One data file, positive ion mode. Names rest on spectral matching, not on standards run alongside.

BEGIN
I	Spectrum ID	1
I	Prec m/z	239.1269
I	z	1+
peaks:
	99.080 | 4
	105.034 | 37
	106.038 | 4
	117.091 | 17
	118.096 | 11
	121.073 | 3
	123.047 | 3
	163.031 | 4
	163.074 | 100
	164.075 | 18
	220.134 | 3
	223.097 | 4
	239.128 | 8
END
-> Ion C13H19O4+, likely [M+H]+ of C13H18O4; structure open. Likely class: Benzene and substituted derivatives. (p = 0.97). Eluted at 4.1 min.
Ranked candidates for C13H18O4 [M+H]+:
1-(2-hydroxypropoxy)propan-2-yl benzoate, CC(O)COCC(C)OC(=O)c1ccccc1 (0.30)
3-(3-hydroxypropoxy)propyl benzoate, O=C(OCCCOCCCO)c1ccccc1 (0.12)
2-(2-hydroxypropoxy)propyl benzoate, CC(O)COC(C)COC(=O)c1ccccc1 (0.06)
1-(1-hydroxypropan-2-yloxy)propan-2-yl benzoate, CC(CO)OCC(C)OC(=O)c1ccccc1 (0.06)
2-(1-hydroxypropan-2-yloxy)propyl benzoate, CC(CO)OC(C)COC(=O)c1ccccc1 (0.03)
not listed (0.43)
Peak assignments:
239.128 C13H19O4+ precursor
223.097 C12H15O4+ (CH4 lost)
163.074 C10H11O2+ (C3H8O2 lost)
117.091 C6H13O2+ (C7H6O2 lost)
105.034 C7H5O+ (C6H14O3 lost)

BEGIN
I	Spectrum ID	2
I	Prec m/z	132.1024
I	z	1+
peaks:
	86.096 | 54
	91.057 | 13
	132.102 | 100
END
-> Ion C6H14NO2+, likely [M+H]+ of C6H13NO2; structure open. Likely class: Carboxylic acids and derivatives. (p = 0.98). Eluted at 4.2 min.
Ranked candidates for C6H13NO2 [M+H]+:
Leucine, CC(C)CC(N)C(=O)O (0.09)
Isoleucine, CCC(C)C(N)C(=O)O (0.05)
Norleucine, CCCCC(N)C(=O)O (0.04)
not listed (0.82)
Peak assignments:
132.102 C6H14NO2+ precursor
86.096 C5H12N+ (CH2O2 lost)

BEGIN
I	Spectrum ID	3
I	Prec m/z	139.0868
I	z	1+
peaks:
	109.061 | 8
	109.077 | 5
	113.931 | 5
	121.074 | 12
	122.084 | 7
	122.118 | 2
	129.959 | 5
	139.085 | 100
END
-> Composition C7H11N2O+; not identified further. (p = 0.94). Eluted at 4.2 min.
Peak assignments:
139.085 C7H11N2O+ precursor
121.074 C7H9N2+ (H2O lost)
109.077 C6H9N2+ (CH2O lost)

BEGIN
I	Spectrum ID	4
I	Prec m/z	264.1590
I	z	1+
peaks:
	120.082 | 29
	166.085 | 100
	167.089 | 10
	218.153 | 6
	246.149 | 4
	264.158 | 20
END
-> Phe-C6:0, C15H21NO3, [M+H]+, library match (level 2). SMILES CCCCCC(=O)NC(Cc1ccccc1)C(=O)O Stereochemistry is not determined. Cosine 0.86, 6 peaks. Eluted at 4.3 min.
Peak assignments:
264.158 C15H22NO3+ precursor
218.153 C14H20NO+ (CH2O2 lost)
166.085 C9H12NO2+ (piece *NC(Cc1ccccc1)C(=O)O)
120.082 C8H10N+ phenylalanine immonium

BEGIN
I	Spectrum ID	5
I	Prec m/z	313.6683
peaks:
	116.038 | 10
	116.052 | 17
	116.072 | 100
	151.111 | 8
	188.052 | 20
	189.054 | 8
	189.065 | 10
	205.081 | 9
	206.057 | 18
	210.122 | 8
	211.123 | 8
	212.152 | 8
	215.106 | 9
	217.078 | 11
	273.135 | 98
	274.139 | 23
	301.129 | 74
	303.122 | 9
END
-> Unassigned. Eluted at 4.4 min.

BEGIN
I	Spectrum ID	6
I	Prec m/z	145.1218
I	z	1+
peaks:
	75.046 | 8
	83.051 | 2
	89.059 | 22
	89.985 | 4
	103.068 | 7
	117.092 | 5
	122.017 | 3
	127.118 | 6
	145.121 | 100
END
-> Ion C8H17O2+, likely [M+H]+ of C8H16O2; structure open. (p = 0.96). Eluted at 4.6 min.
Ranked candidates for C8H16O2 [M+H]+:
octanoate, CCCCCCCC(=O)O (0.49)
Methyl heptanoate, CCCCCCC(=O)OC (0.15)
Butyl butyrate, CCCCOC(=O)CCC (0.04)
not listed (0.32)
Peak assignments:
145.121 C8H17O2+ precursor
117.092 C6H13O2+ (C2H4 lost)
83.051 C5H7O+ (C3H10O lost)
75.046 C3H7O2+ (C5H10 lost)

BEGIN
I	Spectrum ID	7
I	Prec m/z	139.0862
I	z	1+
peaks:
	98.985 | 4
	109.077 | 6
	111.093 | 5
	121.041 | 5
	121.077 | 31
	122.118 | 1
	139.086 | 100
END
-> Ion formula probably C7H11N2O+. (p = 0.79). Eluted at 4.8 min.
Peak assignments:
139.086 C7H11N2O+ precursor
121.077 C7H9N2+ (H2O lost)
111.093 C6H11N2+ (CO lost)
109.077 C6H9N2+ (CH2O lost)

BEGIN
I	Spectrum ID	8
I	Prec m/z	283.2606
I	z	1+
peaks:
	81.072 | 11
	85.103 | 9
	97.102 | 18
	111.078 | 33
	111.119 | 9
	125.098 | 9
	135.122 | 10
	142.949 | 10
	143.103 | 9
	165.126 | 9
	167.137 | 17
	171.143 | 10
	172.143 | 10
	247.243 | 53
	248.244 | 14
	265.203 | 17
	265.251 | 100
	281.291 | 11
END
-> Composition C18H35O2+; not identified further. (p = 0.97). Eluted at 6.4 min.
Peak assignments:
265.251 C18H33O+ (H2O lost)
247.243 C18H31+ (2 H2O lost)
97.102 C7H13+ (C11H22O2 lost)

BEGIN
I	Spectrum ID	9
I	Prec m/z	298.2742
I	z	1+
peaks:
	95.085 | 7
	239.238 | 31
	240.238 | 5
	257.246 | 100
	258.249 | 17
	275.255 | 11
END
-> Composition C18H36NO2+; not identified further. (p = 0.95). Eluted at 7.6 min.
Peak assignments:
257.246 C16H33O2+ (C2H3N lost)
239.238 C16H31O+ (C2H5NO lost)
95.085 C7H11+

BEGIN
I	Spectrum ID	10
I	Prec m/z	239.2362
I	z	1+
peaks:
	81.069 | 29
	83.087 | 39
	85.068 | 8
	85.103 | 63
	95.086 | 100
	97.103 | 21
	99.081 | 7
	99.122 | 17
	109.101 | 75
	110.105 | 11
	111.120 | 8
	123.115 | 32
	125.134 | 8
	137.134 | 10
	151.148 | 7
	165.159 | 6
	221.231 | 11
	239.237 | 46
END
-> Composition C16H31O+; not identified further. Likely class: Fatty Acyls. (p = 1.00). Eluted at 7.7 min.
Peak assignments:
239.237 C16H31O+ precursor
151.148 C11H19+ (C5H12O lost)
125.134 C9H17+ (C7H14O lost)
123.115 C9H15+ (C7H16O lost)
109.101 C8H13+ (C8H18O lost)
99.081 C6H11O+ (C10H20 lost)
95.086 C7H11+ (C9H20O lost)
83.087 C6H11+ (C10H20O lost)
81.069 C6H9+ (C10H22O lost)

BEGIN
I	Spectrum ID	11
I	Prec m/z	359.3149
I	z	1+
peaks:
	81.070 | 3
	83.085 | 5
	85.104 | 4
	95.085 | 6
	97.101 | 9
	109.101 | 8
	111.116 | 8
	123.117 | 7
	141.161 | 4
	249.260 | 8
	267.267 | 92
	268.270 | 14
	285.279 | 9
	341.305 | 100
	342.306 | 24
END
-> Composition C21H43O4+; not identified further. Likely class: Glycerolipids. (p = 1.00). Eluted at 7.8 min.
Peak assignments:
341.305 C21H41O3+ (H2O lost)
285.279 C18H37O2+ (C3H6O2 lost)
267.267 C18H35O+ (C3H8O3 lost)
249.260 C18H33+ (C3H10O4 lost)
123.117 C9H15+
111.116 C8H15+
109.101 C8H13+
97.101 C7H13+
95.085 C7H11+
83.085 C6H11+

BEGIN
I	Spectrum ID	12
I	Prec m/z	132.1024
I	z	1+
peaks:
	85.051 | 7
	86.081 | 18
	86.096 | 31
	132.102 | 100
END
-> Ion C6H14NO2+, likely [M+H]+ of C6H13NO2; structure open. (p = 0.92). Eluted at 9.6 min.
Ranked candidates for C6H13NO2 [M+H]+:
Isoleucine, CCC(C)C(N)C(=O)O (0.30)
Leucine, CC(C)CC(N)C(=O)O (0.05)
not listed (0.65)
Peak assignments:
132.102 C6H14NO2+ precursor
86.096 C5H12N+ (CH2O2 lost)

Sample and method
Species: Staphylococcus caprae
MS platform: maXis
Setting: healthy human skin isolate
Extract: methanol
Material: bacterial culture supernatant extract
Medium: Tryptic Soy Broth
Data set: Staphylococcus healthy skin isolates
Repository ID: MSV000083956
